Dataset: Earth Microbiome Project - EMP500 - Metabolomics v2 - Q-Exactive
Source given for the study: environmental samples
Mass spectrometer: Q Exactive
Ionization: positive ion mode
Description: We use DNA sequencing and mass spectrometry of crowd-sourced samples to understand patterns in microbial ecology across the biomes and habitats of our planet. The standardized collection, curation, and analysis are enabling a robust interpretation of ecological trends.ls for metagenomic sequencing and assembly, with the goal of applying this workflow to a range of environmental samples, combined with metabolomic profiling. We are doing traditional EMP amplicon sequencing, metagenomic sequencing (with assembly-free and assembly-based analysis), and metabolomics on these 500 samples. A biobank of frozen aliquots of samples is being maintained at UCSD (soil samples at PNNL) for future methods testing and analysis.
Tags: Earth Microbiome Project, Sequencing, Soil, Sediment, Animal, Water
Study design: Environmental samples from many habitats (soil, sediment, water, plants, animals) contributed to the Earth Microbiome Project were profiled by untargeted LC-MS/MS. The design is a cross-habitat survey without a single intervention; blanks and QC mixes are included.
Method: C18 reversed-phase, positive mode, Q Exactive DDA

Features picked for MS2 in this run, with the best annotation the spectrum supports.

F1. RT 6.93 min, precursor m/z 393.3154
57.0705 <12.85> = C4H9+
69.0703 <45.83> = C5H9+
81.0701 <23.72> = C6H9+
83.0857 <21.44> = C6H11+
93.0700 <8.65> = C7H9+
95.0856 <27.76> = C7H11+
107.0857 <13.62> = C8H11+
109.1013 <21.86> = C8H13+
119.0857 <14.92> = C9H11+
121.1011 <14.62>
123.1169 <10.62>
133.1014 <12.46>
135.1169 <10.17>
145.1013 <16.00>
147.1171 <12.32>
149.1327 <9.13>
155.0107 <13.35>
157.1014 <20.61>
159.1169 <16.47>
163.1484 <9.30> = C12H19+
171.1169 <14.95>
173.1326 <12.90>
175.1123 <9.00> = C12H15O+
183.1177 <10.29> = C14H15+
185.1327 <12.40> = C14H17+
187.1484 <29.03>
199.1484 <9.69> = C15H19+ loss of C13H22O
201.1641 <12.73> = C15H21+ loss of C13H20O
211.1483 <11.83> = C16H19+ loss of C12H22O
213.1640 <9.25> = C16H21+ loss of C12H20O
249.1640 <12.66> = C19H21+ loss of C9H20O
251.1796 <10.94> = C19H23+ loss of C9H18O
267.1754 <13.02> = C19H23O+ loss of C9H18
291.2115 <10.64> = C22H27+ loss of C6H14O
375.3051 <34.38> = C28H39+ loss of H2O
393.3158 <100.00> = C28H41O+ (precursor)
Annotation?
Ion formula C28H41O+; adduct and structure open. Another ion of the same compound would help confirm this.

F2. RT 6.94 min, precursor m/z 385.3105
67.0546 <22.83> = C5H7+
69.0338 <24.90> = C4H5O+
69.0703 <17.03> = C5H9+
81.0702 <54.98> = C6H9+
83.0858 <14.40> = C6H11+
87.0442 <17.32> = C4H7O2+
93.0701 <35.06> = C7H9+
95.0493 <54.20> = C6H7O+
95.0856 <100.00> = C7H11+
105.0700 <26.59> = C8H9+
107.0857 <75.15> = C8H11+
109.1013 <77.64> = C8H13+
119.0857 <41.46> = C9H11+
121.1013 <82.52>
123.1168 <42.19>
133.1014 <42.85>
135.1169 <80.57>
137.1326 <34.20> = C10H17+
145.1013 <21.62>
147.1169 <51.17>
149.1327 <52.39>
159.1170 <32.71>
161.1327 <49.37>
163.1483 <29.44> = C12H19+
173.1322 <19.76>
175.1485 <25.15>
177.1270 <15.36> = C12H17O+
185.1323 <14.12> = C14H17+
187.1484 <26.73>
189.1638 <48.95> = C14H21+ loss of C12H20O2
191.1797 <52.05> = C14H23+ loss of C12H18O2
201.1642 <16.99> = C15H21+ loss of C11H20O2
203.1798 <27.39> = C15H23+ loss of C11H18O2
217.1952 <22.12> = C16H25+ loss of C10H16O2
367.3001 <25.83> = C26H39O+ loss of H2O
385.3116 <77.64> = C26H41O2+ (precursor)
Best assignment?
Ion formula C26H41O2+; adduct and structure open.

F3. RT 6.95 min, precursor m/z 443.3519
55.0548 <14.17> = C4H7+
57.0704 <13.21> = C4H9+
69.0703 <51.76> = C5H9+
81.0701 <37.79> = C6H9+
83.0857 <36.23> = C6H11+
93.0700 <18.57> = C7H9+
95.0856 <61.23> = C7H11+
97.0649 <13.38> = C6H9O+
97.1013 <16.36> = C7H13+
105.0699 <14.77> = C8H9+
107.0856 <34.94> = C8H11+
109.0648 <10.02> = C7H9O+
109.1013 <49.29> = C8H13+
119.0856 <22.80> = C9H11+
121.0649 <11.05> = C8H9O+
121.1012 <32.74>
123.1168 <26.20>
133.1012 <30.13>
135.0805 <10.20> = C9H11O+
135.1168 <27.71>
137.1326 <22.61> = C10H17+
145.1012 <13.85>
147.1169 <28.37>
149.0960 <13.27> = C10H13O+
149.1326 <22.88>
159.1170 <17.79>
161.1327 <23.30>
163.1483 <16.61> = C12H19+
173.1327 <13.61>
175.1483 <16.06>
187.1483 <12.43>
189.1640 <13.51> = C14H21+
201.1636 <12.01> = C15H21+
285.1852 <13.07> = C19H25O2+ loss of C10H22O
425.3412 <17.31> = C29H45O2+ loss of H2O
443.3544 <100.00> = C29H47O3+ (precursor)
What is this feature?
Ion formula C29H47O3+; adduct and structure open.

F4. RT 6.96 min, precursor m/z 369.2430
69.0703 <5.39> = C5H9+
81.0702 <7.12> = C6H9+
93.0701 <5.50> = C7H9+
95.0856 <13.37> = C7H11+
97.0649 <6.57> = C6H9O+
107.0857 <10.14> = C8H11+
109.1013 <9.34> = C8H13+
119.0857 <9.05> = C9H11+
121.0651 <8.80> = C8H9O+
121.1014 <8.61>
123.1168 <5.51>
133.1014 <8.58>
135.1168 <8.64>
145.1013 <6.12>
147.1171 <4.97>
149.1325 <4.54>
155.0856 <5.30> = C12H11+
157.1017 <5.67>
159.1171 <6.40>
161.1326 <5.25>
171.1173 <5.22>
173.0964 <9.09> = C12H13O+ loss of C12H20O2
173.1329 <5.26>
181.1011 <5.26> = C14H13+ loss of C10H20O3
183.1171 <5.37> = C14H15+ loss of C10H18O3
187.1481 <4.38>
189.1638 <3.98> = C14H21+ loss of C10H12O3
195.1170 <10.36> = C15H15+ loss of C9H18O3
197.1333 <4.04> = C15H17+ loss of C9H16O3
213.1280 <5.89> = C15H17O+ loss of C9H16O2
241.1593 <4.26> = C17H21O+ loss of C7H12O2
268.1823 <4.00> = C19H24O+•
295.2065 <12.72> = C21H27O+ loss of C3H6O2
337.2177 <4.17>
351.2674 <3.99>
369.2413 <100.00> = C24H33O3+ (precursor)
What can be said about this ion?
Ion formula probably C24H33O3+.

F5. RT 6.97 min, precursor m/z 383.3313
67.0547 <10.83> = C5H7+
69.0703 <19.24> = C5H9+
81.0701 <62.26> = C6H9+
83.0858 <13.02> = C6H11+
85.0649 <15.95> = C5H9O+
93.0700 <32.03> = C7H9+
95.0856 <100.00> = C7H11+
105.0700 <38.67> = C8H9+
107.0856 <50.24> = C8H11+
109.1013 <63.13> = C8H13+
119.0856 <59.81> = C9H11+
121.1013 <62.65>
123.1169 <41.28>
133.1012 <42.26>
135.1169 <55.96>
137.1326 <45.51> = C10H17+
145.1013 <21.41>
147.1169 <46.48>
149.1326 <48.44>
159.1170 <31.18>
161.1326 <49.61>
163.1482 <24.58> = C12H19+
171.1169 <11.05>
173.1327 <23.11>
175.1482 <50.83>
177.1642 <12.73> = C13H21+
187.1482 <16.67>
189.1638 <23.13> = C14H21+ loss of C13H22O
191.1795 <66.89> = C14H23+ loss of C13H20O
201.1638 <16.54> = C15H21+ loss of C12H22O
203.1797 <25.39> = C15H23+ loss of C12H20O
213.1638 <11.94> = C16H21+ loss of C11H22O
215.1794 <14.18> = C16H23+ loss of C11H20O
217.1952 <13.12> = C16H25+ loss of C11H18O
365.3210 <32.81> = C27H41+ loss of H2O
383.3325 <92.82> = C27H43O+ (precursor)
What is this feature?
Ion formula C27H43O+; adduct and structure open.

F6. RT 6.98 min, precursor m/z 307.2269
55.0548 <19.90> = C4H7+
57.0704 <36.99>
67.0546 <22.23> = C5H7+
79.0545 <16.64> = C6H7+
81.0701 <47.83> = C6H9+
83.0858 <18.12> = C6H11+
91.0543 <10.13> = C7H7+
93.0700 <17.14> = C7H9+
95.0492 <100.00> = C6H7O+
95.0856 <25.15> = C7H11+
97.1013 <12.59> = C7H13+
105.0700 <15.34> = C8H9+
107.0856 <19.78> = C8H11+
109.0649 <12.08> = C7H9O+ loss of C12H22O2
109.1013 <17.20> = C8H13+ loss of C11H18O3
119.0856 <17.29> = C9H11+ loss of C10H20O3
121.0649 <10.78> = C8H9O+ loss of C11H22O2
121.1012 <14.31>
123.0805 <13.72> = C8H11O+ loss of C11H20O2
125.0962 <13.65> = C8H13O+ loss of C11H18O2
127.1118 <16.22>
131.0856 <15.08>
133.1012 <11.52>
145.1013 <23.41>
147.0805 <11.24> = C10H11O+ loss of C9H20O2
149.0962 <38.21> = C10H13O+ loss of C9H18O2
151.1119 <13.22> = C10H15O+ loss of C9H16O2
159.1171 <12.57>
163.1118 <52.05> = C11H15O+ loss of C8H16O2
165.1276 <33.23> = C11H17O+ loss of C8H14O2
177.1276 <10.97> = C12H17O+ loss of C7H14O2
179.1431 <41.67> = C12H19O+ loss of C7H12O2
205.1227 <10.63> = C13H17O2+ loss of C6H14O
247.2056 <10.99>
275.2008 <59.23> = C18H27O2+ loss of CH4O
307.2266 <88.57> = C19H31O3+ (precursor)
What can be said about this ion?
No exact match. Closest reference: FA 18:3;O2 ([M+H-H2O]+ 293.2111), shifted by +14.0157 (+CH2). Ion formula C19H31O3+. Most simply one more CH2 (methylated form or homolog), position undetermined. The scaffold is a hypothesis.

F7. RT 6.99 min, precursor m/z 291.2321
55.0548 <10.09> = C4H7+
67.0547 <26.76> = C5H7+
69.0703 <14.06> = C5H9+
79.0545 <46.83> = C6H7+
81.0701 <54.69> = C6H9+
83.0857 <12.88> = C6H11+
91.0543 <13.93> = C7H7+
93.0700 <93.99> = C7H9+ loss of C12H22O2
95.0856 <46.09> = C7H11+ loss of C12H20O2
97.1012 <7.41> = C7H13+ loss of C12H18O2
105.0700 <14.56> = C8H9+ loss of C11H22O2
107.0856 <79.35> = C8H11+ loss of C11H20O2
109.1013 <24.48> = C8H13+ loss of C11H18O2
117.0697 <5.17> = C9H9+ loss of C10H22O2
119.0856 <18.73> = C9H11+ loss of C10H20O2
121.1013 <82.18>
123.1169 <7.96>
131.0856 <8.34>
133.1012 <20.56>
135.1169 <100.00>
145.1012 <9.09>
147.1169 <19.64>
149.0962 <6.16> = C10H13O+ loss of C9H18O
149.1326 <62.26>
159.1169 <8.09>
161.1326 <17.22>
163.1119 <6.41> = C11H15O+ loss of C8H16O
163.1482 <19.48> = C12H19+ loss of C7H12O2
171.1170 <6.92>
173.1324 <6.85>
175.1483 <12.16>
177.1275 <5.45> = C12H17O+ loss of C7H14O
185.1327 <7.80>
241.1951 <8.62> = C18H25+ loss of CH6O2
259.2058 <16.89> = C18H27O+ loss of CH4O
291.2321 <93.99> = C19H31O2+ (precursor)
Identity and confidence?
Ion formula C19H31O2+; adduct and structure open.

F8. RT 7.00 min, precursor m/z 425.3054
55.0548 <18.37> = C4H7+
57.0704 <29.17> = C4H9+
69.0703 <93.12> = C5H9+
81.0701 <68.02> = C6H9+
83.0858 <44.26> = C6H11+
85.0650 <27.47> = C5H9O+
93.0700 <27.71> = C7H9+
95.0856 <100.00> = C7H11+
97.1013 <20.26> = C7H13+
105.0700 <21.92> = C8H9+
107.0856 <49.19> = C8H11+
109.1013 <83.50> = C8H13+
119.0856 <41.80> = C9H11+
121.1012 <51.56>
123.1169 <41.50>
133.1012 <51.56>
135.1169 <49.19>
137.1325 <44.43> = C10H17+
145.1013 <33.35>
147.1169 <40.84>
149.1326 <40.67>
159.1170 <34.28>
161.1327 <40.45>
163.1482 <29.08> = C12H19+
173.1326 <25.56>
175.1484 <23.86>
187.1481 <20.62>
189.1640 <17.57> = C14H21+
191.1795 <24.69> = C14H23+
199.1484 <18.68> = C15H19+
201.1638 <19.82> = C15H21+
203.1795 <18.32> = C15H23+
217.1953 <17.69> = C16H25+
269.2263 <27.44> = C20H29+ loss of C8H12O3
285.1853 <19.49> = C19H25O2+ loss of C9H16O
425.3032 <36.50> = C28H41O3+ (precursor)
What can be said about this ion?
Ion formula C28H41O3+; adduct and structure open.

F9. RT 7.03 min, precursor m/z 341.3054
55.0548 <4.12> = C4H7+
57.0340 <7.43> = C3H5O+
57.0704 <39.65> = C4H9+
67.0547 <6.47> = C5H7+
69.0703 <8.60> = C5H9+
71.0859 <28.37> = C5H11+
81.0701 <14.21> = C6H9+
83.0858 <8.94> = C6H11+
85.1013 <18.93> = C6H13+
93.0699 <3.10> = C7H9+
95.0856 <21.39> = C7H11+
97.1013 <9.01> = C7H13+
107.0856 <5.52> = C8H11+
109.1013 <14.26> = C8H13+
111.1171 <3.51> = C8H15+
119.0856 <2.43> = C9H11+
121.1013 <5.52>
123.1168 <6.33>
133.1012 <2.99>
135.1168 <4.55>
137.1326 <3.18> = C10H17+
145.1011 <2.23>
147.1171 <3.12>
149.1326 <2.90>
159.1170 <2.70>
161.1324 <1.98>
163.1487 <1.89> = C12H19+ loss of C9H22O3
173.1330 <2.10>
175.1488 <1.88>
187.1482 <2.28>
189.1639 <2.08>
191.1795 <4.53>
203.1799 <2.18>
285.2799 <1.84> = C18H37O2+ loss of C3H4O
323.2744 <3.38>
341.3066 <100.00> = C21H41O3+ (precursor)
What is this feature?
Ion formula C21H41O3+; adduct and structure open.

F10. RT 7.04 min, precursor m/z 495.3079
57.0341 <5.88> = C3H5O+
57.0704 <24.87> = C4H9+
67.0546 <6.18> = C5H7+
69.0703 <6.86> = C5H9+
71.0859 <22.64> = C5H11+
81.0701 <15.43> = C6H9+
83.0858 <8.44> = C6H11+
85.1013 <13.82> = C6H13+
95.0856 <21.75> = C7H11+
97.1013 <9.70> = C7H13+
98.9842 <16.61> = H4O4P+
107.0856 <4.20> = C8H11+
109.1013 <14.12> = C8H13+
111.1170 <3.96>
119.0855 <3.39>
121.1015 <4.03>
123.1168 <7.26>
135.1166 <3.52>
137.0000 <6.18> = C3H6O4P+
155.0105 <61.04> = C3H8O5P+
189.1635 <3.88>
267.2678 <3.49>
341.3053 <100.00> = C21H41O3+ loss of C3H7O5P
477.2931 <8.26>
Which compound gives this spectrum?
Ion formula C24H48O8P+; adduct and structure open.

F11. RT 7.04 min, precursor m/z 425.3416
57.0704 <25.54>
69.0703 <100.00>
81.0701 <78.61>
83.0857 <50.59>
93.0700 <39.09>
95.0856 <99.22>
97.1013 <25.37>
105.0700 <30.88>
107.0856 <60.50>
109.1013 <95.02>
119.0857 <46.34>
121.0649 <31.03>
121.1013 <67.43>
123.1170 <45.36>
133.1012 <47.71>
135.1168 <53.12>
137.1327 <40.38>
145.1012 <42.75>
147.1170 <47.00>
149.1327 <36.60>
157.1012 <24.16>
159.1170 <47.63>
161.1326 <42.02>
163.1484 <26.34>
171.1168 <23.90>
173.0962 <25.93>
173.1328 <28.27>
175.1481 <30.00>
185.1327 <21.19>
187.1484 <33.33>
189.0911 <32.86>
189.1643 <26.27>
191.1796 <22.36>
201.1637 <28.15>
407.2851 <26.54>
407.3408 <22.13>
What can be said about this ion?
Unassigned.

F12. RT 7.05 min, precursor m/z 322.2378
55.0548 <4.53> = C4H7+
67.0546 <6.41> = C5H7+
69.0703 <3.87>
71.0859 <38.04> = C5H11+
79.0544 <8.31> = C6H7+
80.0498 <3.80>
81.0698 <6.43> = C6H9+
83.0855 <4.99> = C6H11+
85.1013 <9.16> = C6H13+
93.0699 <6.48> = C7H9+
95.0855 <4.28> = C7H11+
97.1014 <21.24> = C7H13+
99.0805 <38.48> = C6H11O+
107.0856 <16.58> = C8H11+
109.1011 <4.29> = C8H13+
113.0960 <10.61> = C7H13O+
125.0961 <36.43> = C8H13O+ loss of C11H19NO2
135.0805 <14.45> = C9H11O+ loss of C10H21NO2
138.1278 <8.09> = C9H16N+ loss of C10H16O3
153.0911 <11.29> = C9H13O2+ loss of C10H19NO
164.1070 <49.98> = C10H14NO+ loss of C9H18O2
176.1436 <3.42>
178.1227 <11.02> = C11H16NO+ loss of C8H16O2
192.1382 <100.00> = C12H18NO+ loss of C7H14O2
203.1276 <25.29>
224.1643 <7.53> = C13H22NO2+ loss of C6H10O
262.2152 <7.46>
290.2115 <76.42> = C18H28NO2+ loss of CH4O
322.2378 <54.10> = C19H32NO3+ (precursor)
Which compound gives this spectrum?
Ion C19H32NO3+, likely [M+H]+ of C19H31NO3; structure open.

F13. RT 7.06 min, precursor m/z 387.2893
69.0702 <100.00> = C5H9+
81.0702 <18.77> = C6H9+
83.0857 <14.11> = C6H11+
93.0700 <16.60> = C7H9+
95.0856 <38.09> = C7H11+
97.0650 <9.68> = C6H9O+
97.1013 <8.54> = C7H13+
105.0700 <13.54> = C8H9+
107.0856 <30.76> = C8H11+
109.1013 <40.67> = C8H13+
119.0855 <16.56> = C9H11+
121.1012 <36.62>
123.1168 <24.78>
133.1012 <23.10>
135.1169 <28.81>
137.1326 <16.24> = C10H17+
145.1010 <14.47>
147.1167 <19.73>
149.1326 <21.25>
159.1169 <17.46>
161.1328 <18.24>
163.1484 <11.18> = C12H19+
171.1169 <9.32>
173.1326 <31.86>
175.1481 <15.73>
185.1328 <9.32> = C14H17+
187.1478 <11.18>
199.1484 <11.10> = C15H19+ loss of C10H20O3
213.1635 <8.50> = C16H21+ loss of C9H18O3
255.2111 <16.19> = C19H27+ loss of C6H12O3
283.2058 <29.81> = C20H27O+ loss of C5H12O2
301.2165 <18.09> = C20H29O2+ loss of C5H10O
323.2735 <9.22> = C24H35+ loss of CH2O2 + H2O
341.2803 <8.81>
369.2791 <30.00> = C25H37O2+ loss of H2O
387.2875 <50.49> = C25H39O3+ (precursor)
Annotation?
Ion formula C25H39O3+; adduct and structure open.

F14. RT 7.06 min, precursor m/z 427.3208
55.0548 <24.02> = C4H7+
57.0704 <27.91> = C4H9+
69.0703 <100.00> = C5H9+
71.0858 <29.00>
81.0701 <82.96> = C6H9+
83.0858 <57.96> = C6H11+
93.0701 <43.85> = C7H9+
95.0856 <95.80> = C7H11+
97.1013 <26.46> = C7H13+
105.0700 <26.32> = C8H9+
107.0855 <63.53> = C8H11+
108.0808 <53.61>
109.1013 <82.37> = C8H13+
119.0856 <43.14> = C9H11+
121.1012 <69.68>
123.1168 <53.08>
133.1012 <50.15>
135.1169 <39.65>
137.1326 <24.26> = C10H17+
145.1013 <39.77>
147.1170 <48.97>
149.1327 <34.06>
157.1011 <30.42>
159.1170 <45.07>
161.1325 <40.16>
163.1481 <26.76> = C12H19+
173.1328 <29.27>
175.1122 <26.44> = C12H15O+
175.1483 <28.93>
185.1324 <25.22> = C14H17+
187.1482 <29.20>
189.1635 <26.07>
191.1066 <30.42> = C12H15O2+
409.3034 <45.02>
409.3491 <24.88>
427.3238 <96.09> = C28H43O3+ (precursor)
Identity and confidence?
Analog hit: Ergosterol peroxide | CC(C)C(C)C=CC(C)C1CCC2C1(C)CCC1C23C=CC2(CC(O)CCC12C)OO3 | [M+H]+ | delta -2.0157 | -H2. That gives C28H42O3 ([M+H]+). Probably two fewer hydrogens (one more ring or double bond); the site is not known. The scaffold is a hypothesis.

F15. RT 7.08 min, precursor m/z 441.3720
55.0547 <18.52> = C4H7+
69.0703 <56.40> = C5H9+
81.0701 <58.45> = C6H9+
83.0492 <21.35> = C5H7O+
83.0857 <29.39> = C6H11+
93.0700 <39.16> = C7H9+
95.0856 <100.00> = C7H11+
97.0649 <21.08> = C6H9O+
105.0699 <24.44> = C8H9+
107.0856 <76.56> = C8H11+
109.1013 <85.16> = C8H13+
111.0805 <27.25> = C7H11O+
119.0856 <46.75> = C9H11+
121.0649 <33.98> = C8H9O+
121.1013 <66.60>
123.1169 <42.65>
125.0962 <21.19> = C8H13O+
133.1011 <47.09>
135.1168 <59.28>
137.1325 <24.05> = C10H17+
145.1011 <25.68>
147.1168 <40.19>
149.1327 <41.06>
159.1171 <32.98>
161.0963 <19.47> = C11H13O+
161.1326 <41.63>
163.1481 <25.37> = C12H19+
173.1326 <24.23>
175.1484 <28.08>
177.1640 <24.78> = C13H21+
187.1483 <25.24>
189.1638 <32.93> = C14H21+
191.1795 <38.67> = C14H23+
201.1637 <20.58> = C15H21+
203.1798 <28.08> = C15H23+
423.3205 <20.53>
Annotation?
Ion formula C30H49O2+; adduct and structure open. Class: Prenol lipids.
Structure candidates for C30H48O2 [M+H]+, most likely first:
allobetulone, CC1(C)CCC23CCC4(C)C(CCC5C6(C)CCC(=O)C(C)(C)C6CCC54C)C2C1OC3, p=8%
Betulinaldehyde, C=C(C)C1CCC2(C=O)CCC3(C)C(CCC4C5(C)CCC(O)C(C)(C)C5CCC43C)C12, p=4%
CC1(C)CCC23CCC4(C)C(CCC5C6(C)C(=O)CCC(C)(C)C6CCC54C)C2C1OC3, p=4%
C=C(C=O)C1CCC2(C)CCC3(C)C(CCC4C5(C)CCC(O)C(C)(C)C5CCC43C)C12, p=3%
not listed, p=81%

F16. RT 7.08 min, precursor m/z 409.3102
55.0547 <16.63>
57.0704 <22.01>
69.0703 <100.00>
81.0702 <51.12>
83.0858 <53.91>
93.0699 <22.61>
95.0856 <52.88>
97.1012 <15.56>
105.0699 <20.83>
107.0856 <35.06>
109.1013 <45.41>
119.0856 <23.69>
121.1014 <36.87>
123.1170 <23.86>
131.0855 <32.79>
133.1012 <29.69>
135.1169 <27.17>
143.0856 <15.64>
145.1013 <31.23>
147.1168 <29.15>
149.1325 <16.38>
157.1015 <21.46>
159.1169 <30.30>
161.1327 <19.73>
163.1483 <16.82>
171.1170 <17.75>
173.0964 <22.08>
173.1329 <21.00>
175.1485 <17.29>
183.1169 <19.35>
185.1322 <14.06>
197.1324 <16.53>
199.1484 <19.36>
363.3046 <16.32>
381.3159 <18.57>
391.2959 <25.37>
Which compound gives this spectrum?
Unassigned.

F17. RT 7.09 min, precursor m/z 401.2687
57.0704 <46.39> = C4H9+
69.0702 <9.31> = C5H9+
81.0701 <19.32> = C6H9+
83.0493 <10.44> = C5H7O+
93.0700 <20.43> = C7H9+
95.0493 <9.53> = C6H7O+
95.0856 <27.39> = C7H11+
105.0700 <16.76> = C8H9+
107.0856 <30.79> = C8H11+
109.1013 <20.91> = C8H13+
119.0856 <28.59> = C9H11+
121.1012 <30.96>
131.0856 <12.14>
133.1012 <23.11>
135.0804 <17.41> = C9H11O+
135.1169 <12.46>
145.1013 <22.49>
147.0805 <13.48> = C10H11O+
147.1169 <18.20>
149.0962 <18.68> = C10H13O+
157.1013 <10.77>
159.1167 <17.32>
161.0962 <12.92> = C11H13O+
161.1325 <12.78>
171.1172 <11.08>
173.1325 <14.60>
175.1485 <9.23>
187.1481 <9.84>
189.1275 <10.25> = C13H17O+
197.1327 <10.39> = C15H17+
199.1477 <10.65> = C15H19+
211.1481 <10.10> = C16H19+ loss of C9H18O4
281.1895 <9.47> = C20H25O+ loss of C5H12O3
299.2010 <26.93> = C20H27O2+ loss of C5H10O2
343.2270 <100.00> = C22H31O3+ loss of C3H6O
401.2672 <43.16> = C25H37O4+ (precursor)
Identity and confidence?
Ion formula C25H37O4+; adduct and structure open.

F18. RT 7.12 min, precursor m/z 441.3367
67.0547 <12.40> = C5H7+
69.0703 <40.41> = C5H9+
81.0701 <67.33> = C6H9+
83.0857 <17.42> = C6H11+
93.0700 <21.09> = C7H9+
95.0856 <100.00> = C7H11+
97.0649 <21.53> = C6H9O+
97.1012 <13.32> = C7H13+
105.0700 <13.46> = C8H9+
107.0856 <49.00> = C8H11+
109.1013 <65.77> = C8H13+
119.0856 <26.10> = C9H11+
121.1012 <47.39>
123.1169 <46.51>
125.0963 <12.24> = C8H13O+
133.1012 <31.47>
135.1168 <57.28>
137.1326 <40.75> = C10H17+
147.1169 <29.71>
149.1326 <28.12>
155.1431 <17.58> = C10H19O+
159.1170 <16.15>
161.1326 <29.27>
163.1483 <27.20> = C12H19+
173.1326 <14.65>
175.1483 <21.70>
177.1640 <12.27> = C13H21+
187.1480 <11.94>
189.1638 <31.57> = C14H21+
191.1795 <77.49> = C14H23+
201.1637 <11.86> = C15H21+
203.1796 <26.20> = C15H23+
207.1745 <16.94> = C14H23O+
217.1953 <15.60> = C16H25+
327.3050 <25.39> = C24H39+ loss of C5H6O3
423.3199 <12.90>
Annotation?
Ion formula C29H45O3+; adduct and structure open.
